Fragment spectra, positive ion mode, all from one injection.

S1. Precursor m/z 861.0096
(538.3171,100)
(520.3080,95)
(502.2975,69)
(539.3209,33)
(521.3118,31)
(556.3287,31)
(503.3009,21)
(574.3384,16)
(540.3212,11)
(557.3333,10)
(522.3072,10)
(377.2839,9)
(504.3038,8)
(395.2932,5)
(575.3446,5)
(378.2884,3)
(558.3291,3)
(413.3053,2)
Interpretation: Unknown. Eluted at 262 s.

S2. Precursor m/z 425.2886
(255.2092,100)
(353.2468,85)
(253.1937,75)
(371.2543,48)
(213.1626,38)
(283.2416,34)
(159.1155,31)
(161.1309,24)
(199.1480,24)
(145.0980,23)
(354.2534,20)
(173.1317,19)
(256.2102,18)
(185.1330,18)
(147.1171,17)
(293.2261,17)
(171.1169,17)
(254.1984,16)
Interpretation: Level 3: related to the [M+H]+ ion of Varanic acid, CC(CCC(O)C(C)C(=O)O)C1CCC2C3C(O)CC4CC(O)CCC4(C)C3CC(O)C12C, with -C3H6 (-42.0470 Da). 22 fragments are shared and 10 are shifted. Likely C24H40O6, observed as [M+H]+. Treat the relationship as a lead only. Eluted at 271 s.
Peaks:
  147.1171 C11H15+
  159.1155 C12H15+
  161.1309 C12H17+
  171.1169 C13H15+
  173.1317 C13H17+
  185.1330 C14H17+
  199.1480 C15H19+
  213.1626 C16H21+
  353.2468 C24H33O2+ (H8O4 lost)
  371.2543 C24H35O3+ (3 H2O lost)

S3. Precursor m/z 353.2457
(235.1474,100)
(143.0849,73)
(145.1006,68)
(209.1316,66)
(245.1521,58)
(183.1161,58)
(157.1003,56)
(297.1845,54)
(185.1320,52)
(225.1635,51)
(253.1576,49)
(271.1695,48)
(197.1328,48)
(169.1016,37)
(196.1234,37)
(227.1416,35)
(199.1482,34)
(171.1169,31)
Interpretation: Ion formula C24H33O2+; adduct and structure open. Likely class: Steroids and steroid derivatives. Possibly formed in the source. (p = 1.00). Eluted at 281 s.
Peaks:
  143.0849 C11H11+
  145.1006 C11H13+
  157.1003 C12H13+
  169.1016 C13H13+
  171.1169 C13H15+
  183.1161 C14H15+
  185.1320 C14H17+
  197.1328 C15H17+
  199.1482 C15H19+
  209.1316 C16H17+
  225.1635 C17H21+
  227.1416 C16H19O+
  235.1474 C18H19+
  245.1521 C16H21O2+
  253.1576 C18H21O+
  271.1695 C18H23O2+ (C6H10 lost)
  297.1845 C20H25O2+ (C4H8 lost)

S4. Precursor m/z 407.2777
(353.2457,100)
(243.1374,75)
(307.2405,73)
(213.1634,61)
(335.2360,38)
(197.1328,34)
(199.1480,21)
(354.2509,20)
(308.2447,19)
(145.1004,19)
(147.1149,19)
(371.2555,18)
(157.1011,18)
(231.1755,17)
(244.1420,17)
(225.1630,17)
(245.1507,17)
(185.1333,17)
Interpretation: 3-alpha-7-beta-12-keto, C24H38O5, [M+H]+, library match (level 2). SMILES CC(CCC(=O)O)C1CCC2C3C(O)CC4CC(O)CCC4(C)C3CC(=O)C12C. Eluted at 282 s.
Peaks:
  145.1004 C11H13+
  157.1011 C12H13+
  185.1333 C14H17+
  197.1328 C15H17+
  199.1480 C15H19+
  213.1634 C16H21+
  231.1755 C16H23O+
  307.2405 C23H31+
  335.2360 C24H31O+ (H8O4 lost)
  353.2457 C24H33O2+ (3 H2O lost)
  371.2555 C24H35O3+ (2 H2O lost)

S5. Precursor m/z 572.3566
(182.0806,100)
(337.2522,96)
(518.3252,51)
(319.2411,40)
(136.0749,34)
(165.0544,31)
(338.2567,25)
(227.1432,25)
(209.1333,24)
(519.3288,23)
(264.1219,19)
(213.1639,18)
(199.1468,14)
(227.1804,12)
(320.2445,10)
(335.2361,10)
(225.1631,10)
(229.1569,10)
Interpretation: Neutral formula C33H49NO7 ([M+H]+); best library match Tyr-CA, SMILES C1C(O)C2C(CC(O)C3(C)C(C(C)CCC(=O)NC(Cc4ccc(O)cc4)C(=O)O)CCC23)C2(C)CCC(O)CC12. Regioisomers cannot be ruled out by MS2. Eluted at 285 s.
Peaks:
  136.0749 C8H10NO+ tyrosine immonium
  165.0544 C9H9O3+ from *C(Cc1ccc(O)cc1)C(=O)O
  182.0806 C9H12NO3+ from *NC(Cc1ccc(O)cc1)C(=O)O
  199.1468 C15H19+
  209.1333 C16H17+
  213.1639 C16H21+
  225.1631 C17H21+
  227.1432 C16H19O+
  227.1804 C17H23+
  229.1569 C16H21O+
  264.1219 C14H18NO4+ from *C(C)CCC(=O)NC(Cc1ccc(O)cc1)C(=O)O
  319.2411 C24H31+
  337.2522 C24H33O+
  518.3252 C33H44NO4+ (3 H2O lost)

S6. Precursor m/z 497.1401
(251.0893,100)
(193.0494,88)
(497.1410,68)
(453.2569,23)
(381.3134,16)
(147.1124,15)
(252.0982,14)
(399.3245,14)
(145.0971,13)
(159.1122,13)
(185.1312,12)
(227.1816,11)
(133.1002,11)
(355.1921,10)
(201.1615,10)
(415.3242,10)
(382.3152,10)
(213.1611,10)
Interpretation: C24H26NaO10+; most likely C24H26O10 as [M+Na]+. No structure assigned. Another ion of the same compound would help confirm this. (p = 0.90). Eluted at 315 s.
Peaks:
  133.1002 C10H13+
  193.0494 C10H9O4+
  497.1410 C24H26NaO10+ precursor

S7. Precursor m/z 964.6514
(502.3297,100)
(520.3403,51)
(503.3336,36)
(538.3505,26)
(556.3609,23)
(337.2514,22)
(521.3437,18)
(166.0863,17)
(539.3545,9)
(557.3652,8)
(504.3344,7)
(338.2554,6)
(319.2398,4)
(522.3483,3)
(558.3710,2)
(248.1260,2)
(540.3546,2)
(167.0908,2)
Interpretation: No confident match or formula. Eluted at 316 s.

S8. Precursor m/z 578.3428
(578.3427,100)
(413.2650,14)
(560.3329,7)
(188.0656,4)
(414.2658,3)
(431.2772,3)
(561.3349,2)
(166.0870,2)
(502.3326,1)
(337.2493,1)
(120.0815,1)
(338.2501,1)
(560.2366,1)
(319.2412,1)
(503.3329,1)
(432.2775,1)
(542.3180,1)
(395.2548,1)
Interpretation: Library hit: Phe-CA; C33H49NO6; [M+Na]+; CC(CCC(=O)NC(Cc1ccccc1)C(=O)O)C1CCC2C3C(O)CC4CC(O)CCC4(C)C3CC(O)C12C. Stereochemistry is not determined. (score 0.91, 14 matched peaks). Eluted at 316 s.
Peaks:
  120.0815 C8H10N+ phenylalanine immonium
  166.0870 C9H12NO2+ from *NC(Cc1ccccc1)C(=O)O
  502.3326 C33H44NO3+ (H5NaO3 lost)
  560.3329 C33H47NNaO5+ (H2O lost)
  578.3427 C33H49NNaO6+ precursor

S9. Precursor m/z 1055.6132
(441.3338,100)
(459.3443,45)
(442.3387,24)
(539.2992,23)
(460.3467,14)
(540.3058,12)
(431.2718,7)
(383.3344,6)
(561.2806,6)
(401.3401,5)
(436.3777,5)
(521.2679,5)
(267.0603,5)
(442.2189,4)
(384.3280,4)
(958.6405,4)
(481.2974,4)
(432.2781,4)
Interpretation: C54H96NaO14S2+; most likely C27H48O7S as [2M+Na]+. No structure assigned. Likely class: Steroids and steroid derivatives. Another ion of the same compound would help confirm this. (p = 0.91). Eluted at 330 s.
Peaks:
  383.3344 C24H47OS+

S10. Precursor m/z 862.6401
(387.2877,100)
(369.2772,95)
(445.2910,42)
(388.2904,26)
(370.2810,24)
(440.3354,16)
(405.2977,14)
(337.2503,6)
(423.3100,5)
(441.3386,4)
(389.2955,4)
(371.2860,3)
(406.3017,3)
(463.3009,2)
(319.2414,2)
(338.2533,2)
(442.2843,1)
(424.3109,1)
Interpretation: Ion formula C50H88NO10+; adduct and structure open. Another ion of the same compound would help confirm this. (p = 0.92). Eluted at 337 s.
Peaks:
  337.2503 C24H33O+
  369.2772 C25H37O2+
  387.2877 C25H39O3+
  405.2977 C25H41O4+
  423.3100 C25H43O5+
  440.3354 C25H46NO5+

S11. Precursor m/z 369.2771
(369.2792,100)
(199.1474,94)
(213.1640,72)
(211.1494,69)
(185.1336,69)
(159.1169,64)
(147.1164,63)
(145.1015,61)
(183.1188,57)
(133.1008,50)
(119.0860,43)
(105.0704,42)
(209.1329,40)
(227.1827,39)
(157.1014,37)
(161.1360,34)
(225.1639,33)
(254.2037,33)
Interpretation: Ion formula C25H37O2+; adduct and structure open. Possibly formed in the source. (p = 1.00). Eluted at 339 s.
Peaks:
  105.0704 C8H9+
  119.0860 C9H11+
  133.1008 C10H13+
  145.1015 C11H13+
  147.1164 C11H15+
  157.1014 C12H13+
  159.1169 C12H15+
  185.1336 C14H17+
  199.1474 C15H19+
  209.1329 C16H17+
  211.1494 C16H19+
  213.1640 C16H21+
  225.1639 C17H21+
  369.2792 C25H37O2+ precursor

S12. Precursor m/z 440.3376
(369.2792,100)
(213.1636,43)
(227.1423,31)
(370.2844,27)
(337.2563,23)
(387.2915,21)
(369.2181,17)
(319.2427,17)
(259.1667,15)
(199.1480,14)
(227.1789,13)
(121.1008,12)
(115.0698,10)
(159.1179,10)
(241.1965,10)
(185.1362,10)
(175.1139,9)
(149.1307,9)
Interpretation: C25H46NO5+; most likely C25H42O5 as [M+NH4]+. No structure assigned. Likely class: Steroids and steroid derivatives. (p = 0.93). Eluted at 340 s.
Peaks:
  121.1008 C9H13+
  149.1307 C11H17+
  159.1179 C12H15+
  199.1480 C15H19+
  213.1636 C16H21+
  227.1423 C16H19O+
  227.1789 C17H23+
  241.1965 C18H25+
  369.2792 C25H37O2+ (H9NO3 lost)
  387.2915 C25H39O3+ (2 H2O + NH3 lost)
Ranked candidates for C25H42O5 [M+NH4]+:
  23% CC(CC(C)C1CCC2C3C(O)CC4CC(O)CCC4(C)C3CC(O)C12C)C(=O)O
  10% Cholic Acid, Methyl Ester, COC(=O)CCC(C)C1CCC2C3C(O)CC4CC(O)CCC4(C)C3CC(O)C12C
  10% CC(CCC(=O)O)C1CCC2C1(C)C(O)CC1C3(C)CCC(O)CC3CC(O)C12C
  57% none of these

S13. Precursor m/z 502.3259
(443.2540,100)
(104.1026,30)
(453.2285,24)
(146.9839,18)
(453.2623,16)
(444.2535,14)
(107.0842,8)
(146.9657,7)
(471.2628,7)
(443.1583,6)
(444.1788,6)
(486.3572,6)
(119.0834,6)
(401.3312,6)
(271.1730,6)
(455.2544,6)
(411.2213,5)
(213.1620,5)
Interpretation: C24H50NNaO6P+; most likely C24H50NO6P as [M+Na]+. No structure assigned. Likely class: Glycerophospholipids. (p = 0.91). Eluted at 349 s.
Peaks:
  146.9839 C4H4O4P+
  443.2540 C21H41NaO6P+ (C3H9N lost)

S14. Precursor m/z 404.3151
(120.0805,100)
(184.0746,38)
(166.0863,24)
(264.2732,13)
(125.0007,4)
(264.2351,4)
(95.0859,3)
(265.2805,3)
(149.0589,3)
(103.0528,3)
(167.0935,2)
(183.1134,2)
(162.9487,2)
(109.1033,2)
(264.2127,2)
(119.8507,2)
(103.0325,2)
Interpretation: Tentative: FA 16:0 amide of phenylalanine (C25H41NO3, [M+H]+). Could also be Phe-C16:0. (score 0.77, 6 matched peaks). Eluted at 446 s.
Peaks:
  95.0859 C7H11+
  103.0528 C8H7+
  120.0805 C8H10N+
  149.0589 C9H9O2+
  166.0863 C9H12NO2+

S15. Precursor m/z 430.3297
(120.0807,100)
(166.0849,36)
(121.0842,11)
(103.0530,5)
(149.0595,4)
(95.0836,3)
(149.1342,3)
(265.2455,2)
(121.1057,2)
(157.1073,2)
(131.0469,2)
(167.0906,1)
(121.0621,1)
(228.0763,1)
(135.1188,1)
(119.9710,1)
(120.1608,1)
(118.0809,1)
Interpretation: C27H44NO3+; most likely C27H43NO3 as [M+H]+. No structure assigned. Likely class: Carboxylic acids and derivatives. (p = 0.99). Eluted at 453 s.
Peaks:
  103.0530 C8H7+
  120.0807 C8H10N+
  149.0595 C9H9O2+
  166.0849 C9H12NO2+

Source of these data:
Source given for the study: animalia
Instrument: maXis
Preparation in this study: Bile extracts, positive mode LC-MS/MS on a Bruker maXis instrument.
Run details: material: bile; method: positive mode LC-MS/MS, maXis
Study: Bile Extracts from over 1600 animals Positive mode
